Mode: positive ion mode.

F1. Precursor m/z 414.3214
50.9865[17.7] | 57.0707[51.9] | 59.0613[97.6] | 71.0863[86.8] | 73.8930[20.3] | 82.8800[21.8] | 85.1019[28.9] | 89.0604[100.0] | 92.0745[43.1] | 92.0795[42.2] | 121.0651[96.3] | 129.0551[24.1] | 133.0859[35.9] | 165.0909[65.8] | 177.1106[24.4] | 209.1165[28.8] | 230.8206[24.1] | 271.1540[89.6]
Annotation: C23H44NO5+; most likely C23H40O5 as [M+NH4]+. No structure assigned. (p = 0.96). tR 347 s. CE 30.
Assigned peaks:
m/z 57.0707 C4H9+
m/z 71.0863 C5H11+
m/z 85.1019 C6H13+
m/z 121.0651 C8H9O+
m/z 129.0551 C6H9O3+
m/z 165.0909 C10H13O2+

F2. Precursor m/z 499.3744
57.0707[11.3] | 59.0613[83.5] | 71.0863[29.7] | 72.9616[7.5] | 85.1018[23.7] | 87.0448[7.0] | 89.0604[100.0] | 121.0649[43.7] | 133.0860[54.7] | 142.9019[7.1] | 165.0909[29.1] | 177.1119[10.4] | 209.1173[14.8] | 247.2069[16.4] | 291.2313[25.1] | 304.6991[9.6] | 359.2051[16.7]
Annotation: Ion formula C27H51N2O6+; adduct and structure open. Another ion of the same compound would help confirm this. (p = 0.96). tR 329 s. CE 30.
Assigned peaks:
m/z 57.0707 C4H9+
m/z 59.0613 C2H7N2+
m/z 71.0863 C5H11+
m/z 85.1018 C6H13+
m/z 87.0448 C4H7O2+
m/z 121.0649 C8H9O+
m/z 165.0909 C10H13O2+
m/z 209.1173 C12H17O3+
m/z 247.2069 C17H27O+

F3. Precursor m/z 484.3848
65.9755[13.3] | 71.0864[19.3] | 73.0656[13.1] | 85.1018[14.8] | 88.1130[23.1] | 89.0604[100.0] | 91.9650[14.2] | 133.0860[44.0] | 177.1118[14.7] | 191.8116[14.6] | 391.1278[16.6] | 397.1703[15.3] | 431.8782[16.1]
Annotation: Ion formula C24H54NO8+; adduct and structure open. (p = 0.99). tR 292 s. CE 30.
Assigned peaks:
m/z 71.0864 C5H11+
m/z 73.0656 C4H9O+
m/z 85.1018 C6H13+
m/z 89.0604 C4H9O2+
m/z 133.0860 C6H13O3+

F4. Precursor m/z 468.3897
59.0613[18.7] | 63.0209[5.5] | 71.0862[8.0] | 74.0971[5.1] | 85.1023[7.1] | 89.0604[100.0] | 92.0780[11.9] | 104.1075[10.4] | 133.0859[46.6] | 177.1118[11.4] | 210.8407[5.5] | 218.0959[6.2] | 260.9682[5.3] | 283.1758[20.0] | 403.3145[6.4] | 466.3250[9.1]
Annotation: C24H54NO7+; most likely C24H50O7 as [M+NH4]+. No structure assigned. (p = 0.95). tR 356 s. CE 30.
Assigned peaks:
m/z 71.0862 C5H11+
m/z 85.1023 C6H13+
m/z 283.1758 C12H27O7+ (C12H27N lost)
Ranked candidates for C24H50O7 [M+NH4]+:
Hexaethylene glycol monododecyl ether, CCCCCCCCCCCCOCCOCCOCCOCCOCCOCCO (0.18)
CCCCCCCCCCC(C)OCCOCCOCCOCCOCCOCCO (in silico) (0.05)
CC(C)CC(C)CC(CC(C)C)OCCOCCOCCOCCOCCOCCO (0.04)
something else (0.73)

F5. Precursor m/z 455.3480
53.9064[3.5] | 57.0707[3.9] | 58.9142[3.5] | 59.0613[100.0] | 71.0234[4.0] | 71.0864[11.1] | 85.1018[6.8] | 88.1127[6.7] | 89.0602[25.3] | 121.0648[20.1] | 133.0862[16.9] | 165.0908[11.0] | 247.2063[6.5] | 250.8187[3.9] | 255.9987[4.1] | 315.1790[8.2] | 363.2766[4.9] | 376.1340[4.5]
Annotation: Ion formula C25H47N2O5+; adduct and structure open. Another ion of the same compound would help confirm this. (p = 0.94). tR 345 s. CE 30.
Assigned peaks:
m/z 59.0613 C2H7N2+
m/z 71.0864 C5H11+
m/z 85.1018 C6H13+
m/z 88.1127 C5H14N+
m/z 121.0648 C8H9O+
m/z 165.0908 C10H13O2+
m/z 247.2063 C17H27O+

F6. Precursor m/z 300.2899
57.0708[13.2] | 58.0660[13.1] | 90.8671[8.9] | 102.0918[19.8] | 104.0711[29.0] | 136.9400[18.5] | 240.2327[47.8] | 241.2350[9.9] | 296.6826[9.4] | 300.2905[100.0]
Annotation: Ion formula C18H38NO2+; adduct and structure open. (p = 0.98). tR 294 s. CE 30.
Assigned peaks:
m/z 57.0708 C4H9+
m/z 58.0660 C3H8N+
m/z 102.0918 C5H12NO+ (C13H26O lost)
m/z 104.0711 C4H10NO2+ (C14H28 lost)
m/z 240.2327 C15H30NO+ (C3H8O lost)
m/z 300.2905 precursor

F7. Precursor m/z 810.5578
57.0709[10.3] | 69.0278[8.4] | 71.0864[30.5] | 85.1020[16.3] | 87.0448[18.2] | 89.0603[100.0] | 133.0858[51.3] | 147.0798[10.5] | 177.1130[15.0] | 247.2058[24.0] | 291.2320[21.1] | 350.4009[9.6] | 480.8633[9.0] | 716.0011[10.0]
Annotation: C41H80NO14+; most likely C41H76O14 as [M+NH4]+. No structure assigned. (p = 0.92). tR 299 s. CE 30.
Assigned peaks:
m/z 57.0709 C4H9+
m/z 71.0864 C5H11+
m/z 85.1020 C6H13+
m/z 87.0448 C4H7O2+
m/z 89.0603 C4H9O2+
m/z 133.0858 C6H13O3+
m/z 177.1130 C8H17O4+
m/z 247.2058 C17H27O+
Ranked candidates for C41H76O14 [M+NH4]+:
CCCCCCCCCc1ccc(OCCOCCOCCOCCOCCOCCOCCOCCOCCOCCOCCOCCOCCO)cc1 (0.46)
CCCCCCC(C)(C)c1ccc(OCCOCCOCCOCCOCCOCCOCCOCCOCCOCCOCCOCCOCCO)cc1 (0.07)
CCC(C)CCC(CC)c1ccc(OCCOCCOCCOCCOCCOCCOCCOCCOCCOCCOCCOCCOCCO)cc1 (0.05)
CCCCCC(C)(CC)c1ccc(OCCOCCOCCOCCOCCOCCOCCOCCOCCOCCOCCOCCOCCO)cc1 (0.04)
something else (0.38)

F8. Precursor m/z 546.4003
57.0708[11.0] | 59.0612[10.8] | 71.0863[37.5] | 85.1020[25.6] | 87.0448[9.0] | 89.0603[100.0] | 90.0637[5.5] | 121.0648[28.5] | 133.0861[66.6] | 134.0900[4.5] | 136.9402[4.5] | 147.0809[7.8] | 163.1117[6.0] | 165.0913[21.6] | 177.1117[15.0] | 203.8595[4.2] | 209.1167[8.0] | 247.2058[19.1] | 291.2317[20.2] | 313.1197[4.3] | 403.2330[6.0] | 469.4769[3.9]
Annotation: C29H56NO8+; most likely C29H52O8 as [M+NH4]+. No structure assigned. (p = 0.98). tR 325 s. CE 30.
Assigned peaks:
m/z 57.0708 C4H9+
m/z 71.0863 C5H11+
m/z 85.1020 C6H13+
m/z 87.0448 C4H7O2+
m/z 121.0648 C8H9O+
m/z 147.0809 C10H11O+
m/z 163.1117 C11H15O+
m/z 165.0913 C10H13O2+
m/z 247.2058 C17H27O+
Ranked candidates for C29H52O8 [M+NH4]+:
CCCCCCCCCc1ccc(OCCOCCOCCOCCOCCOCCOCCO)cc1 (0.49)
CCCCCCC(C)(C)c1ccc(OCCOCCOCCOCCOCCOCCOCCO)cc1 (0.06)
CCC(C)CCC(CC)c1ccc(OCCOCCOCCOCCOCCOCCOCCO)cc1 (0.05)
CC(C)CCCCCCc1ccc(OCCOCCOCCOCCOCCOCCOCCO)cc1 (0.03)
something else (0.37)

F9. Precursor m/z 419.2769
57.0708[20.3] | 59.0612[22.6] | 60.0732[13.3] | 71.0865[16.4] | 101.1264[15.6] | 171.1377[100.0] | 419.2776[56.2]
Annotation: C23H40NaO5+; most likely C23H40O5 as [M+Na]+. No structure assigned. Another ion of the same compound would help confirm this. (p = 0.92). tR 353 s. CE 30.
Assigned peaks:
m/z 57.0708 C4H9+
m/z 71.0865 C5H11+
m/z 171.1377 C10H19O2+
m/z 419.2776 precursor

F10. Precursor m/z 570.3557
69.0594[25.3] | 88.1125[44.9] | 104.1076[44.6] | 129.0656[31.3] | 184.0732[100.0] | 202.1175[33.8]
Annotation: [M+H]+ of LPC 22:5, C30H52NO7P (rule-based lipid annotation). tR 351 s. CE 30.
Assigned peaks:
m/z 88.1125 C5H14N+
m/z 104.1076 C5H14NO+
m/z 184.0732 C5H15NO4P+

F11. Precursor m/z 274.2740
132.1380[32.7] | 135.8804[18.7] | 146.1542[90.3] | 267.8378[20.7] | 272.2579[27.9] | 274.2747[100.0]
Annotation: Ion formula C16H36NO2+; adduct and structure open. (p = 0.99). tR 364 s. CE 30.
Assigned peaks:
m/z 132.1380 C7H18NO+ (C9H18O lost)
m/z 146.1542 C8H20NO+ (C8H16O lost)
m/z 274.2747 precursor

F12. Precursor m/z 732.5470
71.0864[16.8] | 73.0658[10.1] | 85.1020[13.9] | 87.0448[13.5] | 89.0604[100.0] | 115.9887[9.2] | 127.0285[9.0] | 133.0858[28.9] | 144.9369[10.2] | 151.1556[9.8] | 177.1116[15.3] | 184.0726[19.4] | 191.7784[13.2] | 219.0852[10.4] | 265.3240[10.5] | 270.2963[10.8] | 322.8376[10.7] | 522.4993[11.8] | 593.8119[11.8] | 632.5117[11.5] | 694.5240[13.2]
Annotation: C36H78NO13+; most likely C36H74O13 as [M+NH4]+. No structure assigned. (p = 1.00). tR 333 s. CE 30.
Assigned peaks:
m/z 71.0864 C5H11+
m/z 73.0658 C4H9O+
m/z 85.1020 C6H13+
m/z 87.0448 C4H7O2+
m/z 89.0604 C4H9O2+
m/z 133.0858 C6H13O3+
m/z 632.5117 C35H70NO8+ (CH8O5 lost)
Ranked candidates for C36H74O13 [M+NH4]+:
CCCCCCCCCCCCOCCOCCOCCOCCOCCOCCOCCOCCOCCOCCOCCOCCO (0.46)
something else (0.54)

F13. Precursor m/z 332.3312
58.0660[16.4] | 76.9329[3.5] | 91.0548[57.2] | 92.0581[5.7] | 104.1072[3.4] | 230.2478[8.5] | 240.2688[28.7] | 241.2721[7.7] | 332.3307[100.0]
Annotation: Benzyl-dimethyl-tetradecylammonium, CCCCCCCCCCCCCC[N+](C)(C)Cc1ccccc1 or a close isomer (C23H42N, [M]+). Class: Benzene and substituted derivatives. (p = 0.96). tR 363 s. CE 30.
Assigned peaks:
m/z 58.0660 C3H8N+
m/z 91.0548 C7H7+
m/z 240.2688 C16H34N+ (C7H8 lost)
m/z 332.3307 precursor
Ranked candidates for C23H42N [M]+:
Benzyl-dimethyl-tetradecylammonium, CCCCCCCCCCCCCC[N+](C)(C)Cc1ccccc1 (0.96)
something else (0.04)

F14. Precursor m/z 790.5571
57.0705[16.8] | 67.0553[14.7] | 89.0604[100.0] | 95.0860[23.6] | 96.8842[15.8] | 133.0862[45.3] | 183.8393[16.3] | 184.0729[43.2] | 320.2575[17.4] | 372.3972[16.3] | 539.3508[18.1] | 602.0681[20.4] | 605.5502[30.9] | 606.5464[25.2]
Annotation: Level 3: PS 36:1 | C42H80NO10P | [M+H]+. tR 349 s. CE 30.
Assigned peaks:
m/z 57.0705 C4H9+
m/z 67.0553 C5H7+
m/z 95.0860 C7H11+
m/z 606.5464 C38H72NO4+ (C4H9O6P lost)

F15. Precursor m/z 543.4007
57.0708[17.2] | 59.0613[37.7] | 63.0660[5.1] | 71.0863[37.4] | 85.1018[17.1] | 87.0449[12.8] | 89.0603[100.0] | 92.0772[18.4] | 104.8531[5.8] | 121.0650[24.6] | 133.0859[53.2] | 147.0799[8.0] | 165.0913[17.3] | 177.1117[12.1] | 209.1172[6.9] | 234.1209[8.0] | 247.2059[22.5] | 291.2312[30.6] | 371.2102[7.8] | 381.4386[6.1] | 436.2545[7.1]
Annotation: Ion formula C29H55N2O7+; adduct and structure open. Another ion of the same compound would help confirm this. (p = 0.92). tR 323 s. CE 30.
Assigned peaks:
m/z 57.0708 C4H9+
m/z 59.0613 C2H7N2+
m/z 71.0863 C5H11+
m/z 85.1018 C6H13+
m/z 87.0449 C4H7O2+
m/z 121.0650 C8H9O+
m/z 165.0913 C10H13O2+
m/z 209.1172 C12H17O3+
m/z 247.2059 C17H27O+

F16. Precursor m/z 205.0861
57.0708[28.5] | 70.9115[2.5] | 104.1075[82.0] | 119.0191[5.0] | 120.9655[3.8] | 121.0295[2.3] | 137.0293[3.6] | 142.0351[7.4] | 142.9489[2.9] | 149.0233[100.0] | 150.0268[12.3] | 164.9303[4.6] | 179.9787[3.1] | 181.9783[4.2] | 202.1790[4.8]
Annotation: Ion formula C12H13O3+; adduct and structure open. (p = 0.94). tR 302 s. CE 30.
Assigned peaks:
m/z 57.0708 C4H9+ (C8H4O3 lost)
m/z 149.0233 C8H5O3+ (C4H8 lost)

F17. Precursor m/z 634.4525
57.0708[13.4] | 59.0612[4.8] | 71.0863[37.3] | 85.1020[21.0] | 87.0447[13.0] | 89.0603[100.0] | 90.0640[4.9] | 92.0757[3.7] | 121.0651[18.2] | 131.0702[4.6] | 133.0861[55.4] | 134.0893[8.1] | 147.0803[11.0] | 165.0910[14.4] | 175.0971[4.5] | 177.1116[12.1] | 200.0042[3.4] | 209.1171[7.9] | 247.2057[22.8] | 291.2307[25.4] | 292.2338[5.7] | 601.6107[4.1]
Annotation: C33H60O10, seen as [M+NH4]+. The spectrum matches Nonoxynol-9, CCCCCCCCCc1ccc(OCCOCCOCCOCCOCCOCCOCCOCCOCCO)cc1 (MSI level 2). tR 323 s. CE 30.
Assigned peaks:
m/z 57.0708 C4H9+ from *CCCC
m/z 71.0863 C5H11+ from *CCCCC
m/z 85.1020 C6H13+ from *CCCCCC
m/z 87.0447 C4H7O2+
m/z 89.0603 C4H9O2+ from *CCOCCO
m/z 121.0651 C8H9O+
m/z 131.0702 C6H11O3+
m/z 133.0861 C6H13O3+ from *CCOCCOCCO
m/z 147.0803 C10H11O+
m/z 165.0910 C10H13O2+
m/z 175.0971 C8H15O4+
m/z 247.2057 C17H27O+ from *CCOc1ccc(CCCCCCCCC)cc1

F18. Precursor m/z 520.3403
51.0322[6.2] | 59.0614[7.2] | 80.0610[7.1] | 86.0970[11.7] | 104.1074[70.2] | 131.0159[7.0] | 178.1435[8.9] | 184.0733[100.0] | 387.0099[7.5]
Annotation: Level 3: LPC 18:2 | C26H50NO7P | [M+H]+. tR 340 s. CE 30.
Assigned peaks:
m/z 86.0970 C5H12N+
m/z 104.1074 C5H14NO+
m/z 184.0733 C5H15NO4P+

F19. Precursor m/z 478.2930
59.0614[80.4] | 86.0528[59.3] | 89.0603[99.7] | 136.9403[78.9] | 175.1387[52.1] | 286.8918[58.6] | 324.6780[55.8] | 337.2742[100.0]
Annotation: Fragments are those of a lysophosphatidylethanolamine. Mass fits LPE 18:2, C23H44NO7P, as [M+H]+. tR 349 s. CE 30.
Assigned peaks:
m/z 89.0603 C4H9O2+
m/z 337.2742 C21H37O3+ (C2H8NO4P lost)

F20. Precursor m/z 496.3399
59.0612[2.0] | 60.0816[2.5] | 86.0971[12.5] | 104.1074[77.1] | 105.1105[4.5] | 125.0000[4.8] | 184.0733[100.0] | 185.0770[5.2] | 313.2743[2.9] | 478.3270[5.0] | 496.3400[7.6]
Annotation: Fragments are those of a lysophosphatidylcholine. Mass fits LPC 16:0, C24H50NO7P, as [M+H]+. tR 367 s. CE 30.
Assigned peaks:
m/z 86.0971 C5H12N+
m/z 104.1074 C5H14NO+
m/z 125.0000 C2H6O4P+
m/z 184.0733 C5H15NO4P+
m/z 496.3400 precursor

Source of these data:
Sample origin: Homo sapiens
MS platform: Thermo Q Exactive Orbitrap
Genotype: IFITM3 overexpression
Material: cultured cells
Strain: K562
Run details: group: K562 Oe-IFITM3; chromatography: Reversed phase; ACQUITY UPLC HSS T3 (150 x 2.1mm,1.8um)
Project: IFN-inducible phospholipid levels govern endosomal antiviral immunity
